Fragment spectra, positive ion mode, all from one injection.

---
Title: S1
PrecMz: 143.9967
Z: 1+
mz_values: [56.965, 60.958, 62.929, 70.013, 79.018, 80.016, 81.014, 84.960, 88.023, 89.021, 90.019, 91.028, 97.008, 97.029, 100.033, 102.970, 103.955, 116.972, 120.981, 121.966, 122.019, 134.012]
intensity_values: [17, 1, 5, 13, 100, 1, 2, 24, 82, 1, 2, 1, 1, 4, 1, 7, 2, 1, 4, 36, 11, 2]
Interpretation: Not annotated. Eluted at 348 s.

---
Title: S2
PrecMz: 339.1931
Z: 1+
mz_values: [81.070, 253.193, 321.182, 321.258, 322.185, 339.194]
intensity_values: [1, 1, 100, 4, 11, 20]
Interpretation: Ion C20H28NaO3+, likely [M+Na]+ of C20H28O3; structure open. Confidence 0.91. Eluted at 349 s.
Structure candidates for C20H28O3 [M+Na]+, most likely first: CC(C)(O)c1ccc2c(c1)CCC1C(C)(C(=O)O)CCCC21C 0.46 | CC(C)c1ccc2c(c1)C(O)CC1C(C)(C(=O)O)CCCC21C 0.10 | none of these 0.44
Peak formulas, by exact mass: 339.194 C20H28NaO3+ precursor | 321.182 C20H26NaO2+

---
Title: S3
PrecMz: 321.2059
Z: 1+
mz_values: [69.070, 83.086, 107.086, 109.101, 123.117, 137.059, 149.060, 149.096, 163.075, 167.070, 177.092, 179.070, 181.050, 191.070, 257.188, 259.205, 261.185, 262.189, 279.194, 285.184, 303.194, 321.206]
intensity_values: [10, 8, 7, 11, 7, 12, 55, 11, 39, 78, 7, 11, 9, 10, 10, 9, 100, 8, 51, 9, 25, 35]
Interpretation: The ion is C19H29O4+. Confidence 0.99. Eluted at 353 s.
Peak formulas, by exact mass: 321.206 C19H29O4+ precursor | 303.194 C19H27O3+ | 285.184 C19H25O2+ | 261.185 C17H25O2+ | 259.205 C18H27O+ | 191.070 C11H11O3+ | 181.050 C9H9O4+ | 179.070 C10H11O3+ | 177.092 C11H13O2+ | 167.070 C9H11O3+ | 163.075 C10H11O2+ | 149.096 C10H13O+ | 149.060 C9H9O2+ | 137.059 C8H9O2+ | 123.117 C9H15+ | 109.101 C8H13+ | 107.086 C8H11+ | 83.086 C6H11+ | 69.070 C5H9+

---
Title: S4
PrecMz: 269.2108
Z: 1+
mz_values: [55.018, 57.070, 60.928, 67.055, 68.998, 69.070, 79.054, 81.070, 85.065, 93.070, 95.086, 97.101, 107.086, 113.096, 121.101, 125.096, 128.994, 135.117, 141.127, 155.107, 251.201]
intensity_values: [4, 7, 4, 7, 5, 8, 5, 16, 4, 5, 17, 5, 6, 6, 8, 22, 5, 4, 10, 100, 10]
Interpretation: Tentative composition C16H29O3+. Confidence 0.71. Eluted at 363 s.
Peak formulas, by exact mass: 251.201 C16H27O2+ | 155.107 C9H15O2+ | 141.127 C9H17O+ | 135.117 C10H15+ | 125.096 C8H13O+ | 121.101 C9H13+ | 113.096 C7H13O+ | 107.086 C8H11+ | 97.101 C7H13+ | 95.086 C7H11+ | 93.070 C7H9+ | 85.065 C5H9O+ | 81.070 C6H9+ | 79.054 C6H7+ | 69.070 C5H9+ | 68.998 C3HO2+ | 67.055 C5H7+ | 57.070 C4H9+ | 55.018 C3H3O+

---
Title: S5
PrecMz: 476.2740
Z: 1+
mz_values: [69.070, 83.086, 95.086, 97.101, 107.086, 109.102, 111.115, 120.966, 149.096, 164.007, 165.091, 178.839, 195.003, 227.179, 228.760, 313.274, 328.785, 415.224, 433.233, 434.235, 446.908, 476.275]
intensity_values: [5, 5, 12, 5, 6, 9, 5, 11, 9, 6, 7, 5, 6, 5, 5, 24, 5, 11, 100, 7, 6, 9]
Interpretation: [M+Na]+ of C21H44NO7P. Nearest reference: LPE 16:0; the fit is partial. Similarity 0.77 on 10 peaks. Eluted at 370 s.
Peak formulas, by exact mass: 476.275 C21H44NNaO7P+ precursor | 433.233 C19H39NaO7P+ | 415.224 C19H37NaO6P+ | 313.274 C19H37O3+ | 195.003 C3H9NaO6P+ | 109.102 C8H13+ | 97.101 C7H13+ | 95.086 C7H11+ | 83.086 C6H11+ | 69.070 C5H9+

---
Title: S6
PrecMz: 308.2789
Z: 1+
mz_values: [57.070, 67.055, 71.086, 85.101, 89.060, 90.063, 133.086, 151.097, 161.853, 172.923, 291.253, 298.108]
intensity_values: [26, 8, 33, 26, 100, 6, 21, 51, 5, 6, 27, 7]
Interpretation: Ion C16H38NO4+, likely [M+NH4]+ of C16H34O4; structure open. Class: Organooxygen compounds. Confidence 0.96. Eluted at 372 s.
Structure candidates for C16H34O4 [M+NH4]+, most likely first: 2-[2-(2-decoxyethoxy)ethoxy]ethanol, CCCCCCCCCCOCCOCCOCCO 0.49 | 2-[2-[2-(8-methylnonoxy)ethoxy]ethoxy]ethanol, CC(C)CCCCCCCOCCOCCOCCO 0.14 | 2-[2-[2-(3-methylnonoxy)ethoxy]ethoxy]ethanol, CCCCCCC(C)CCOCCOCCOCCO 0.06 | 2-[2-[2-(7-methylnonoxy)ethoxy]ethoxy]ethanol, CCC(C)CCCCCCOCCOCCOCCO 0.04 | none of these 0.27
Peak formulas, by exact mass: 291.253 C16H35O4+ | 151.097 C6H15O4+ | 85.101 C6H13+ | 71.086 C5H11+ | 67.055 C5H7+ | 57.070 C4H9+

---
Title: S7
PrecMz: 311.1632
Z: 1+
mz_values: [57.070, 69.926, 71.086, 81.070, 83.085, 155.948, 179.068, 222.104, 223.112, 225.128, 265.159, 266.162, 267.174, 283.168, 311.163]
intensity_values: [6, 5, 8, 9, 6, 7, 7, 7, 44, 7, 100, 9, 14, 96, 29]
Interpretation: The ion is C20H23O3+. Confidence 0.97. Eluted at 374 s.
Peak formulas, by exact mass: 311.163 C20H23O3+ precursor | 267.174 C19H23O+ | 265.159 C19H21O+ | 225.128 C16H17O+ | 223.112 C16H15O+ | 83.085 C6H11+ | 81.070 C6H9+ | 71.086 C5H11+ | 57.070 C4H9+

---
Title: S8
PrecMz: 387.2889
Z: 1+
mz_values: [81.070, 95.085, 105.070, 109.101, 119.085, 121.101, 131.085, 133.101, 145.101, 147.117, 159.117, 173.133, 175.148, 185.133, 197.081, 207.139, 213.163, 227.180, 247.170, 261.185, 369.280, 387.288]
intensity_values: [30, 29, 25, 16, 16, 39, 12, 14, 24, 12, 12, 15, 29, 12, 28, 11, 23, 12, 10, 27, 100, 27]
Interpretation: The ion is C25H39O3+. Class: Steroids and steroid derivatives. Confidence 1.00. Eluted at 386 s.
Peak formulas, by exact mass: 387.288 C25H39O3+ precursor | 369.280 C25H37O2+ | 261.185 C17H25O2+ | 247.170 C16H23O2+ | 227.180 C17H23+ | 213.163 C16H21+ | 185.133 C14H17+ | 175.148 C13H19+ | 173.133 C13H17+ | 159.117 C12H15+ | 147.117 C11H15+ | 145.101 C11H13+ | 133.101 C10H13+ | 131.085 C10H11+ | 121.101 C9H13+ | 119.085 C9H11+ | 109.101 C8H13+ | 105.070 C8H9+ | 95.085 C7H11+ | 81.070 C6H9+

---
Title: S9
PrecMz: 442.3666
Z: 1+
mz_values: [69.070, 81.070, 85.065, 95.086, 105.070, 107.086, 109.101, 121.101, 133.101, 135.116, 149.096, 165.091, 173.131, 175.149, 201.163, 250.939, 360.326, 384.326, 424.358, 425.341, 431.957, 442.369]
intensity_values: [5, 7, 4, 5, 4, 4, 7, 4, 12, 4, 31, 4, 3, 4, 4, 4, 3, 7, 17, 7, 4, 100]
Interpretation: Tentative composition C29H48NO2+. Confidence 0.78. Eluted at 389 s.
Peak formulas, by exact mass: 442.369 C29H48NO2+ precursor | 425.341 C29H45O2+ | 424.358 C29H46NO+ | 384.326 C26H42NO+ | 360.326 C24H42NO+ | 201.163 C15H21+ | 175.149 C13H19+ | 165.091 C10H13O2+ | 149.096 C10H13O+ | 135.116 C10H15+ | 133.101 C10H13+ | 121.101 C9H13+ | 109.101 C8H13+ | 107.086 C8H11+ | 105.070 C8H9+ | 95.086 C7H11+ | 85.065 C5H9O+ | 81.070 C6H9+ | 69.070 C5H9+

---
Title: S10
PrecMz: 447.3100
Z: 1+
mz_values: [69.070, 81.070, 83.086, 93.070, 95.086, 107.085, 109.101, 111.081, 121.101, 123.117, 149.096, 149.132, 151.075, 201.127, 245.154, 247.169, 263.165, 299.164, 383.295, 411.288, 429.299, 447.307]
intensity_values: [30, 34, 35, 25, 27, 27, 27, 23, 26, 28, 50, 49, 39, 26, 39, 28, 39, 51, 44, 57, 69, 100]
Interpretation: No confident match or formula. Eluted at 397 s.

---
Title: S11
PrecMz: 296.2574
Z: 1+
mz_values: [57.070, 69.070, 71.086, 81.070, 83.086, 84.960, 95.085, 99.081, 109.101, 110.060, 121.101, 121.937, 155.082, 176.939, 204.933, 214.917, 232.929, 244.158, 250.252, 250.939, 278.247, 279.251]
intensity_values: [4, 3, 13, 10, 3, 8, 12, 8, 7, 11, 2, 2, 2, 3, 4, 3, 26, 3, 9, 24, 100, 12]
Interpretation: The ion is C18H34NO2+. Confidence 0.99. Eluted at 399 s.
Peak formulas, by exact mass: 278.247 C18H32NO+ | 250.252 C17H32N+ | 110.060 C6H8NO+ | 109.101 C8H13+ | 99.081 C6H11O+ | 95.085 C7H11+ | 81.070 C6H9+ | 71.086 C5H11+

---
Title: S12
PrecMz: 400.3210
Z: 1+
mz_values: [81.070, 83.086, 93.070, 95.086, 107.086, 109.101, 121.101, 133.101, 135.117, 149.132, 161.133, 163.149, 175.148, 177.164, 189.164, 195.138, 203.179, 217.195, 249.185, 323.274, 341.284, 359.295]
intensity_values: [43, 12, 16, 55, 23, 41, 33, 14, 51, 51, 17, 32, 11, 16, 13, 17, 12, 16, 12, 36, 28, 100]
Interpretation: The ion is C26H42NO2+. Confidence 0.97. Eluted at 400 s.
Peak formulas, by exact mass: 359.295 C24H39O2+ | 341.284 C24H37O+ | 323.274 C24H35+ | 249.185 C16H25O2+ | 217.195 C16H25+ | 203.179 C15H23+ | 195.138 C12H19O2+ | 189.164 C14H21+ | 177.164 C13H21+ | 175.148 C13H19+ | 163.149 C12H19+ | 161.133 C12H17+ | 149.132 C11H17+ | 135.117 C10H15+ | 133.101 C10H13+ | 121.101 C9H13+ | 109.101 C8H13+ | 107.086 C8H11+ | 95.086 C7H11+ | 93.070 C7H9+ | 83.086 C6H11+ | 81.070 C6H9+

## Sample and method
Organism or sample type: Rattus norvegicus
Instrument: maXis
Material: feces
Method: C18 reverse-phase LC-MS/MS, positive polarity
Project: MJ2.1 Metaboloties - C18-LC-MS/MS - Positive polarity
Keywords: MJ2.1 metabolites
